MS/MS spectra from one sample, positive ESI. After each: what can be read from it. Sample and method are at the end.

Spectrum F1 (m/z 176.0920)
peak_list = [(55.0181, 0.011), (60.0444, 0.025), (70.0650, 0.647, "C4H8N+"), (71.0490, 1.000, "C4H7O+"), (78.9972, 0.014), (88.0756, 0.104, "C4H10NO+ (loss of C3H4O3)"), (99.0441, 0.026), (117.0546, 0.020), (130.0866, 0.011), (134.0814, 0.016)]
Result: Likely formula C7H13NO4 ([M+H]+, ion C7H14NO4+). RT 63 s.
Chance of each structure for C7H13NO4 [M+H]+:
5-acetamido-2-hydroxypentanoic acid, CC(=O)NCCCC(O)C(=O)O, p=14%
2-acetamido-5-hydroxypentanoic acid, CC(=O)NC(CCCO)C(=O)O (in silico), p=8%
other, p=78%

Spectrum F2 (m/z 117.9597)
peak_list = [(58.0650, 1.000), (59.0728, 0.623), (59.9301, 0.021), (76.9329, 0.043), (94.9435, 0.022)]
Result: Not annotated. RT 63 s.

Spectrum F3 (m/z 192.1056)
peak_list = [(58.0650, 0.227, "C3H8N+"), (58.9949, 0.118, "C2H3S+"), (59.0728, 0.133), (60.0806, 0.598, "C3H10N+"), (61.0105, 0.895, "C2H5S+"), (75.0261, 0.086, "C3H7S+"), (85.0105, 0.103, "C4H5S+"), (85.0282, 0.153, "C4H5O2+"), (87.0261, 1.000, "C4H7S+"), (133.0318, 0.923, "C5H9O2S+ (loss of C3H9N)")]
Result: Ion formula C8H18NO2S+; adduct and structure open. RT 69 s.
Chance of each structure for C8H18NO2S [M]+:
[(1S)-1-carboxy-3-methylsulfanylpropyl]-trimethylazanium, CSCCC(C(=O)O)[N+](C)(C)C, p=24%
other, p=76%

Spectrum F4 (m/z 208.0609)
peak_list = [(55.9342, 0.105), (72.9369, 0.078), (86.0598, 0.099), (90.9475, 0.074), (103.0210, 0.057), (106.0649, 0.150, "C7H8N+"), (116.0494, 0.175, "C8H6N+ (loss of C2H4O4)"), (134.0600, 0.376, "C8H8NO+ (loss of C2H2O3)"), (135.0440, 0.195, "C8H7O2+ (loss of C2H3NO2)"), (162.0550, 1.000, "C9H8NO2+ (loss of CH2O2)")]
Result: Likely formula C10H9NO4 ([M+H]+, ion C10H10NO4+). RT 73 s.
Chance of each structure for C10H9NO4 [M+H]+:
JS-1, O=C(O)C1Cc2cc(O)c(O)cc2C=N1, p=10%
6,8-dihydroxy-3,4-dihydroisoquinoline-3-carboxylic acid, O=C(O)C1Cc2cc(O)cc(O)c2C=N1, p=4%
O=C(O)C1=NCCc2cc(O)c(O)cc21 (in silico), p=3%
other, p=83%

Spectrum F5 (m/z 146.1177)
peak_list = [(56.0494, 0.043, "C3H6N+ (loss of C4H10O2)"), (58.0650, 0.202, "C3H8N+ (loss of C4H8O2)"), (67.0541, 0.015), (69.0697, 0.382, "C5H9+ (loss of C2H7NO2)"), (70.0650, 0.048, "C4H8N+ (loss of C3H8O2)"), (71.0728, 0.145), (72.0806, 0.081, "C4H10N+ (loss of C3H6O2)"), (82.0650, 0.100), (100.0756, 0.092), (100.1119, 1.000, "C6H14N+ (loss of CH2O2)")]
Result: Neutral formula C7H15NO2 ([M+H]+); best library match N-Methylisoleucine, SMILES CCC(C)C(NC)C(=O)O. A positional isomer or stereoisomer could give the same spectrum. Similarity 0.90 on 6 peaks. RT 75 s.

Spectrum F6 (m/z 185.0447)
peak_list = [(53.0387, 0.465, "C4H5+"), (55.0544, 0.081, "C4H7+"), (65.0387, 0.614, "C5H5+"), (67.0543, 0.136, "C5H7+"), (81.0336, 0.208, "C5H5O+"), (93.0336, 0.126, "C6H5O+ (loss of C2H4O4)"), (109.0285, 0.493, "C6H5O2+ (loss of C2H4O3)"), (121.0285, 0.882, "C7H5O2+ (loss of CH2O2 + H2O)"), (155.0340, 0.102, "C7H7O4+ (loss of CH2O)"), (167.0340, 1.000, "C8H7O4+ (loss of H2O)")]
Result: Ion formula C8H9O5+; adduct and structure open. RT 75 s.

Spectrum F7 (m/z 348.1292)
peak_list = [(69.0333, 0.039), (85.0283, 0.205, "C4H5O2+"), (97.0283, 0.066, "C5H5O2+"), (123.0441, 1.000, "C7H7O2+"), (127.0391, 0.033), (151.0391, 0.268, "C8H7O3+"), (169.0502, 0.025), (180.8882, 0.028), (208.8832, 0.044), (226.8943, 0.064)]
Result: Likely formula C14H18O9 ([M+NH4]+, ion C14H22NO9+). RT 76 s.
Chance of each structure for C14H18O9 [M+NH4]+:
O=C(O)Cc1ccc(O)c(OC2OC(CO)C(O)C(O)C2O)c1, p=9%
O=C(O)Cc1ccc(O)cc1OC1OC(CO)C(O)C(O)C1O, p=9%
Phenylacetic acid + 2O, O-Hex, O=C(O)Cc1cc(O)ccc1OC1OC(CO)C(O)C(O)C1O, p=5%
O=C(O)Cc1ccc(OC2OC(CO)C(O)C(O)C2O)c(O)c1 (in silico), p=5%
other, p=72%

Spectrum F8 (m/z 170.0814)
peak_list = [(55.0545, 0.049, "C4H7+"), (56.0498, 0.482, "C3H6N+"), (58.0654, 0.065, "C3H8N+"), (68.0498, 0.222, "C4H6N+"), (69.0702, 0.094, "C5H9+"), (79.0546, 0.034), (84.0448, 1.000, "C4H6NO+ (loss of C4H6O2)"), (96.0813, 0.900, "C6H10N+ (loss of C2H2O3)"), (124.0765, 0.189, "C7H10NO+ (loss of CH2O2)"), (142.0873, 0.042)]
Result: Ion formula C8H12NO3+; adduct and structure open. RT 78 s.
Chance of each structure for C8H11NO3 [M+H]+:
prop-2-enyl (2S)-5-oxopyrrolidine-2-carboxylate, C=CCOC(=O)C1CCC(=O)N1, p=10%
1-cyclopropyl-5-oxopyrrolidine-2-carboxylic acid, O=C(O)C1CCC(=O)N1C1CC1, p=8%
other, p=82%

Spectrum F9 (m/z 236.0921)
peak_list = [(91.0540, 0.011, "C7H7+"), (134.0602, 0.024, "C8H8NO+"), (137.0599, 0.027, "C8H9O2+ (loss of C4H5NO2)"), (144.0807, 0.023, "C10H10N+ (loss of C2H4O4)"), (162.0551, 0.135, "C9H8NO2+ (loss of C3H6O2)"), (163.0632, 0.016), (172.0759, 0.021, "C11H10NO+ (loss of CH2O2 + H2O)"), (190.0863, 0.142, "C11H12NO2+ (loss of CH2O2)"), (218.0815, 1.000, "C12H12NO3+ (loss of H2O)"), (236.0922, 0.114, "precursor")]
Result: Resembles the [M+H]+ spectrum of 3-[N-(4-methylphenyl)carbamoyl]propanoic acid (Cc1ccc(NC(=O)CCC(=O)O)cc1, m/z 208.0968); the precursor differs by +CO. Formula C12H13NO4, [M+H]+. Treat the relationship as a lead only. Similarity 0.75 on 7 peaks. RT 80 s.

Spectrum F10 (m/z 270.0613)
peak_list = [(61.0283, 0.039), (65.0384, 0.086, "C5H5+"), (85.0282, 0.037), (104.0340, 0.086, "C3H6NO3+"), (121.0282, 0.324, "C7H5O2+"), (133.0131, 0.035), (138.0550, 0.215, "C7H8NO2+"), (167.0340, 1.000, "C8H7O4+"), (178.0502, 0.192, "C9H8NO3+ (loss of C2H4O4)"), (206.0446, 0.028)]
Result: Best formula C11H11NO7 as [M+H]+; not identified further. RT 81 s.

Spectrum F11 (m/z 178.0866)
peak_list = [(68.0494, 0.057, "C4H6N+"), (81.0698, 0.039, "C6H9+ (loss of C4H3NO2)"), (91.0542, 0.032, "C7H7+ (loss of C3H5NO2)"), (109.0648, 0.057, "C7H9O+ (loss of C3H3NO)"), (115.0542, 0.027, "C9H7+ (loss of CH5NO2)"), (135.0441, 0.165, "C8H7O2+ (loss of C2H5N)"), (137.0598, 0.114, "C8H9O2+ (loss of C2H3N)"), (143.0491, 0.034, "C10H7O+ (loss of H2O + NH3)"), (163.0628, 0.128, "C9H9NO2+•"), (178.0863, 1.000, "precursor")]
Result: Ion formula C10H12NO2+; adduct and structure open. RT 82 s.

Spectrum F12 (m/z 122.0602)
peak_list = [(53.0385, 0.048, "C4H5+ (loss of C3H3NO)"), (62.9289, 0.078), (65.0384, 0.044, "C5H5+ (loss of C2H3NO)"), (67.0540, 0.226, "C5H7+ (loss of C2HNO)"), (68.0129, 0.080, "C3H2NO+ (loss of C4H6)"), (80.0491, 0.048, "C5H6N+ (loss of C2H2O)"), (93.0572, 0.075), (94.0649, 1.000, "C6H8N+ (loss of CO)"), (95.0489, 0.124, "C6H7O+ (loss of HCN)"), (122.0599, 0.301, "precursor")]
Result: Ion formula C7H8NO+; adduct and structure open. RT 83 s.

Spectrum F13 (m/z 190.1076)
peak_list = [(57.0698, 0.173, "C4H9+"), (58.0650, 0.038), (60.0442, 0.068, "C2H6NO+"), (67.0540, 0.327, "C5H7+"), (72.9370, 0.034), (84.0805, 0.546, "C5H10N+"), (85.0645, 1.000, "C5H9O+"), (102.0911, 0.224, "C5H12NO+ (loss of C3H4O3)"), (120.0803, 0.036), (130.9660, 0.037)]
Result: Ion formula C8H16NO4+; adduct and structure open. RT 83 s.

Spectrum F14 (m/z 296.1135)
peak_list = [(91.0542, 0.089, "C7H7+"), (119.0492, 0.101, "C8H7O+"), (151.0754, 1.000, "C9H11O2+"), (173.0605, 0.037), (187.0757, 0.048, "C12H11O2+"), (203.0698, 0.032), (217.0740, 0.074), (232.0971, 0.608, "C13H14NO3+ (loss of CH2O2 + H2O)"), (233.0808, 0.055, "C13H13O4+ (loss of CH5NO2)"), (250.1076, 0.577, "C13H16NO4+ (loss of CH2O2)")]
Result: Likely formula C14H17NO6 ([M+H]+, ion C14H18NO6+). RT 84 s.

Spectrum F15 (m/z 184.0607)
peak_list = [(53.0385, 0.060, "C4H5+"), (65.0386, 0.023), (67.0541, 0.051, "C5H7+"), (72.9370, 0.076), (73.9375, 0.028), (82.0651, 0.037), (109.0284, 0.216, "C6H5O2+ (loss of C2H5NO2)"), (110.0601, 0.119, "C6H8NO+ (loss of C2H2O3)"), (113.9636, 0.039), (138.0551, 1.000, "C7H8NO2+ (loss of CH2O2)")]
Result: Ion formula C8H10NO4+; adduct and structure open. RT 84 s.
Chance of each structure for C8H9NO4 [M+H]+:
2-(4-methyl-2,6-dioxo-3H-pyridin-1-yl)acetic acid, CC1=CC(=O)N(CC(=O)O)C(=O)C1, p=14%
other, p=86%

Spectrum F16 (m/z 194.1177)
peak_list = [(91.0541, 0.313, "C7H7+"), (116.0621, 0.055), (121.0648, 0.138, "C8H9O+ (loss of C3H7NO)"), (129.0699, 0.074, "C10H9+ (loss of CH7NO2)"), (131.0855, 1.000, "C10H11+ (loss of CH5NO2)"), (135.0441, 0.083, "C8H7O2+ (loss of C3H9N)"), (141.0700, 0.049, "C11H9+ (loss of 2 H2O + NH3)"), (144.0571, 0.091), (159.0806, 0.513, "C11H11O+ (loss of H2O + NH3)"), (177.0914, 0.116, "C11H13O2+ (loss of NH3)")]
Result: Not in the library, but it fragments like Salsolinol (CC1NCCc2cc(O)c(O)cc21) offset by +14.0157 = +CH2. So [M+H]+ of C11H15NO2. Reads as one more CH2 (methylated form or homolog). The formula is firmer than the structure. RT 84 s.

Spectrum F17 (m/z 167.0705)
peak_list = [(55.0178, 0.043, "C3H3O+"), (55.0542, 0.030), (65.0384, 1.000, "C5H5+"), (67.0541, 0.169, "C5H7+"), (79.0541, 0.153, "C6H7+ (loss of C3H4O3)"), (84.9595, 0.075), (93.0334, 0.118, "C6H5O+ (loss of C3H6O2)"), (95.0490, 0.080, "C6H7O+ (loss of C3H4O2)"), (107.0491, 0.050, "C7H7O+ (loss of C2H4O2)"), (121.0284, 0.287, "C7H5O2+ (loss of C2H6O)")]
Result: Ion formula C9H11O3+; adduct and structure open. RT 85 s.

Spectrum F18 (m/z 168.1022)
peak_list = [(65.0384, 0.037, "C5H5+"), (91.0540, 1.000, "C7H7+ benzyl/tropylium"), (95.0490, 0.079, "C6H7O+ (loss of C3H7NO)"), (98.9555, 0.046), (112.9712, 0.026), (116.9661, 0.073), (119.0491, 0.292, "C8H7O+ (loss of CH7NO)"), (130.9818, 0.072), (136.0520, 0.054), (151.0755, 0.114, "C9H11O2+ (loss of NH3)")]
Result: [M+H]+ of 3-methoxytyramine (C9H13NO2); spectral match. COc1cc(CCN)ccc1O. (Benzenoids > Phenols). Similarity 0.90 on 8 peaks. RT 87 s.

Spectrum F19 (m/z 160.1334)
peak_list = [(55.9343, 0.182), (56.9348, 0.113), (56.9421, 0.089), (58.0650, 0.184, "C3H8N+"), (69.0697, 0.140, "C5H9+ (loss of C3H9NO2)"), (72.9370, 0.292), (85.0885, 0.171), (90.9476, 0.126), (113.9637, 0.104), (114.1277, 1.000, "C7H16N+ (loss of CH2O2)")]
Result: Ion formula C8H18NO2+; adduct and structure open. Likely class: Carboxylic acids and derivatives. RT 87 s.

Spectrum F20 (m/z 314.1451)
peak_list = [(61.0285, 0.034), (69.0334, 0.067, "C4H5O+"), (71.0490, 0.361, "C4H7O+"), (85.0283, 0.270, "C4H5O2+"), (89.0596, 1.000, "C4H9O2+"), (97.0284, 0.052, "C5H5O2+"), (99.0445, 0.030), (109.0283, 0.031), (127.0389, 0.028), (162.0548, 0.027)]
Result: Ion formula C11H24NO9+; adduct and structure open. RT 88 s.

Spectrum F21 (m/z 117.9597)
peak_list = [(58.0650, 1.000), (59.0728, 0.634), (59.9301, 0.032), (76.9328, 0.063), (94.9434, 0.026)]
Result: Unknown. RT 90 s.

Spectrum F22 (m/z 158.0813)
peak_list = [(55.0178, 0.827, "C3H3O+"), (70.0650, 0.222, "C4H8N+ (loss of C3H4O3)"), (78.9968, 0.256), (84.0442, 0.352, "C4H6NO+ (loss of C3H6O2)"), (94.0650, 1.000, "C6H8N+ (loss of CH2O2 + H2O)"), (96.0443, 0.699, "C5H6NO+ (loss of C2H6O2)"), (96.0806, 0.201, "C6H10N+ (loss of CH2O3)"), (98.0599, 0.695, "C5H8NO+ (loss of C2H4O2)"), (114.0549, 0.392, "C5H8NO2+ (loss of C2H4O)"), (140.0707, 0.478, "C7H10NO2+ (loss of H2O)")]
Result: Best ion formula, uncertain: C7H12NO3+. RT 90 s.

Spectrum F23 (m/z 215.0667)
peak_list = [(55.0178, 0.070, "C3H3O+"), (55.9343, 0.104), (70.0286, 0.084, "C3H4NO+"), (74.0962, 0.057), (90.9475, 0.050), (96.0079, 0.207, "C4H2NO2+"), (112.0393, 0.091, "C5H6NO2+"), (127.0501, 1.000, "C5H7N2O2+ (loss of C3H4O3)"), (169.0608, 0.260, "C7H9N2O3+ (loss of CH2O2)"), (215.0666, 0.079, "precursor")]
Result: Likely formula C8H10N2O5 ([M+H]+, ion C8H11N2O5+). Likely class: Diazines. RT 91 s.
Chance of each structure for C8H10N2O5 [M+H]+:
Cn1c(=O)ccn(CC(O)C(=O)O)c1=O (in silico), p=20%
Cn1ccc(=O)n(CC(O)C(=O)O)c1=O (in silico), p=4%
other, p=76%

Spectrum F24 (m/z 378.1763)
peak_list = [(85.0283, 0.105, "C4H5O2+"), (93.0698, 0.052, "C7H9+"), (107.0491, 0.811, "C7H7O+"), (121.0647, 0.217, "C8H9O+"), (131.0498, 0.049, "C9H7O+"), (135.0804, 0.069, "C9H11O+"), (148.0518, 0.061), (149.0596, 0.233, "C9H9O2+"), (163.0754, 0.492, "C10H11O2+"), (181.0860, 1.000, "C10H13O3+")]
Result: Likely formula C16H24O9 ([M+NH4]+, ion C16H28NO9+). RT 96 s.

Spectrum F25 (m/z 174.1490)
peak_list = [(55.0177, 0.013), (58.0649, 1.000, "C3H8N+"), (59.0728, 0.607), (60.0806, 0.278, "C3H10N+"), (69.0697, 0.034), (73.0282, 0.040, "C3H5O2+"), (73.0646, 0.021), (174.1492, 0.110, "precursor")]
Result: Ion formula C9H20NO2+; adduct and structure open. Likely class: Carboxylic acids and derivatives. RT 97 s.

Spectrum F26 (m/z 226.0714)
peak_list = [(65.0383, 0.119, "C5H5+"), (67.0540, 0.146, "C5H7+"), (83.0488, 0.042, "C5H7O+"), (93.0333, 0.139, "C6H5O+"), (110.0601, 0.063, "C6H8NO+"), (111.0440, 0.053, "C6H7O2+"), (121.0283, 0.186, "C7H5O2+"), (134.0970, 0.049), (138.0550, 0.062, "C7H8NO2+ (loss of C3H4O3)"), (167.0341, 1.000, "C8H7O4+ (loss of C2H5NO)")]
Result: Ion formula C10H12NO5+; adduct and structure open. RT 100 s.

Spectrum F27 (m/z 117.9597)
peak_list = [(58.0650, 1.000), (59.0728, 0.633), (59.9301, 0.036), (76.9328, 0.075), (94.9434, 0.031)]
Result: Unassigned. RT 100 s.

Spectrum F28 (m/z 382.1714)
peak_list = [(72.0442, 0.470, "C3H6NO+"), (81.0332, 0.251, "C5H5O+"), (90.0548, 0.908, "C3H8NO2+"), (97.0280, 0.206, "C5H5O2+"), (109.0283, 0.475, "C6H5O2+"), (116.0341, 0.424, "C4H6NO3+"), (127.0389, 0.355, "C6H7O3+"), (184.0972, 0.722, "C9H14NO3+"), (199.0604, 0.216, "C9H11O5+"), (202.1075, 1.000, "C9H16NO4+")]
Result: Ion formula C15H28NO10+; adduct and structure open. RT 104 s.

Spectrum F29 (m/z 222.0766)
peak_list = [(116.0493, 0.306, "C8H6N+"), (133.0525, 0.037), (134.0600, 0.105, "C8H8NO+ (loss of C3H4O3)"), (144.0445, 0.122, "C9H6NO+ (loss of C2H6O3)"), (147.0684, 0.028), (148.0756, 0.063, "C9H10NO+ (loss of C2H2O3)"), (149.0596, 0.196, "C9H9O2+ (loss of C2H3NO2)"), (161.0468, 0.090), (162.0552, 0.047, "C9H8NO2+ (loss of C2H4O2)"), (176.0708, 1.000, "C10H10NO2+ (loss of CH2O2)")]
Result: Likely formula C11H11NO4 ([M+H]+, ion C11H12NO4+). RT 105 s.
Chance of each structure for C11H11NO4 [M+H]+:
COc1cc2c(cc1O)C(C(=O)O)=NCC2 (in silico), p=7%
COc1cc2c(cc1O)C=NC(C(=O)O)C2 (in silico), p=6%
COc1cc2c(cc1O)CCN=C2C(=O)O (in silico), p=4%
other, p=83%

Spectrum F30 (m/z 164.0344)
peak_list = [(55.9343, 0.725), (67.0177, 0.160, "C4H3O+ (loss of C4H3NO2)"), (68.0129, 1.000, "C3H2NO+ (loss of C5H4O2)"), (71.9292, 0.083), (72.9369, 0.433), (90.9475, 0.371), (100.9566, 0.076), (108.0443, 0.366, "C6H6NO+ (loss of C2O2)"), (118.9674, 0.078), (136.0393, 0.345, "C7H6NO2+ (loss of CO)")]
Result: Ion formula C8H6NO3+; adduct and structure open. RT 106 s.

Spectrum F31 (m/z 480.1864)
peak_list = [(69.0332, 0.069, "C4H5O+"), (85.0280, 0.152, "C4H5O2+"), (87.0438, 0.052, "C4H7O2+"), (97.0281, 0.062, "C5H5O2+"), (150.0551, 0.051, "C8H8NO2+"), (151.0751, 0.145, "C9H11O2+"), (164.0705, 0.201, "C9H10NO2+"), (182.0810, 0.575, "C9H12NO3+"), (300.1230, 0.183, "C17H18NO4+"), (318.1335, 1.000, "C17H20NO5+")]
Result: Ion formula C23H30NO10+; adduct and structure open. RT 109 s.

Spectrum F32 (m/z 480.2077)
peak_list = [(69.0335, 0.068, "C4H5O+"), (85.0283, 0.173, "C4H5O2+"), (97.0283, 0.087, "C5H5O2+"), (127.0389, 0.053, "C6H7O3+"), (150.0553, 0.047, "C8H8NO2+"), (151.0753, 0.141, "C9H11O2+"), (164.0707, 0.235, "C9H10NO2+"), (182.0814, 0.536, "C9H12NO3+"), (300.1239, 0.196), (318.1337, 1.000, "C17H20NO5+")]
Result: The ion is best explained as C20H34NO12+. RT 109 s.

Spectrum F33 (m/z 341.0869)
peak_list = [(65.0936, 0.025), (69.0333, 0.028), (117.0332, 0.043, "C8H5O+"), (125.0227, 0.032), (135.0440, 0.114, "C8H7O2+"), (145.0285, 0.129, "C9H5O2+"), (163.0390, 1.000, "C9H7O3+"), (163.0750, 0.046, "C10H11O2+"), (165.0555, 0.028), (189.1003, 0.024)]
Result: Ion formula C15H17O9+; adduct and structure open. RT 109 s.

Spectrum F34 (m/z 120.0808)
peak_list = [(53.0385, 0.025), (77.0384, 0.035), (91.0541, 0.193, "C7H7+ (loss of CH3N)"), (93.0697, 0.103, "C7H9+ (loss of HCN)"), (95.0490, 0.306), (97.0074, 0.020), (102.0462, 0.019), (103.0540, 1.000, "C8H7+ (loss of NH3)"), (118.0652, 0.013), (120.0807, 0.228, "precursor")]
Result: Ion formula C8H10N+; adduct and structure open. RT 116 s.

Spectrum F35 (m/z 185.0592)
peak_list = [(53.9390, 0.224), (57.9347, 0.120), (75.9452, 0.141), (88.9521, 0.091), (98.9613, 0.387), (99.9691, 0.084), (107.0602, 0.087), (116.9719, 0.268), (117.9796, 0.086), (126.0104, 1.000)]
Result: Unknown. RT 119 s.

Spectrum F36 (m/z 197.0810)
peak_list = [(79.0541, 0.576, "C6H7+"), (81.0697, 0.493, "C6H9+"), (91.0541, 0.857, "C7H7+"), (94.0412, 0.207, "C6H6O+•"), (95.0490, 0.263, "C6H7O+"), (105.0334, 0.219), (107.0490, 0.130, "C7H7O+ (loss of C3H6O3)"), (109.0647, 1.000, "C7H9O+ (loss of C3H4O3)"), (133.0285, 0.191), (137.0598, 0.554, "C8H9O2+ (loss of C2H4O2)")]
Result: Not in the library, but it fragments like 2,6-Dimethoxy-4-methylphenol (COc1cc(C)cc(OC)c1O) offset by +27.9949 = +CO. So [M+H]+ of C10H12O4. The link is tentative. RT 122 s.

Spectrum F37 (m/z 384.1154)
peak_list = [(136.0617, 0.208, "C5H6N5+ protonated adenine"), (151.0391, 0.030), (162.0774, 0.260, "C7H8N5+"), (188.0567, 0.088, "C8H6N5O+"), (192.0514, 0.094, "C7H6N5O2+"), (206.0685, 0.063), (234.0625, 0.146, "C9H8N5O3+"), (252.0729, 1.000, "C9H10N5O4+ (piece *n1cnc2c(NC(CC(=O)O)C(=O)O)ncnc21)")]
Result: S-N6-succinyladenosine, C14H17N5O8, [M+H]+, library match (level 2). SMILES O=C(O)CC(Nc1ncnc2c1ncn2C1OC(CO)C(O)C1O)C(=O)O A positional isomer or stereoisomer could give the same spectrum. Compound class: Purine nucleosides. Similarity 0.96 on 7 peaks. RT 125 s.

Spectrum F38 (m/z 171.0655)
peak_list = [(53.9393, 0.137), (55.0545, 0.216, "C4H7+"), (65.0388, 0.691, "C5H5+"), (68.9974, 0.191, "C3HO2+"), (72.0447, 0.253), (81.0338, 0.110, "C5H5O+ (loss of C3H6O3)"), (83.0495, 0.188, "C5H7O+ (loss of C3H4O3)"), (93.0339, 0.074, "C6H5O+ (loss of C2H6O3)"), (111.0447, 1.000, "C6H7O2+ (loss of C2H4O2)"), (139.0399, 0.114)]
Result: Likely formula C8H10O4 ([M+H]+, ion C8H11O4+). RT 127 s.

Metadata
Species: Piper
Mass spectrometer: Orbitrap ID-X
Preparation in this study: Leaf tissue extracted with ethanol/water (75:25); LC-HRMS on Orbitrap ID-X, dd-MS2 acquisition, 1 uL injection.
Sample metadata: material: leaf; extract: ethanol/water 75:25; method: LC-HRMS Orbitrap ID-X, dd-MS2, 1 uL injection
Title: Piper Plants LC-HRMS Screening
Tags: Piper, Plants, DDA Acquisition, Alkaloids
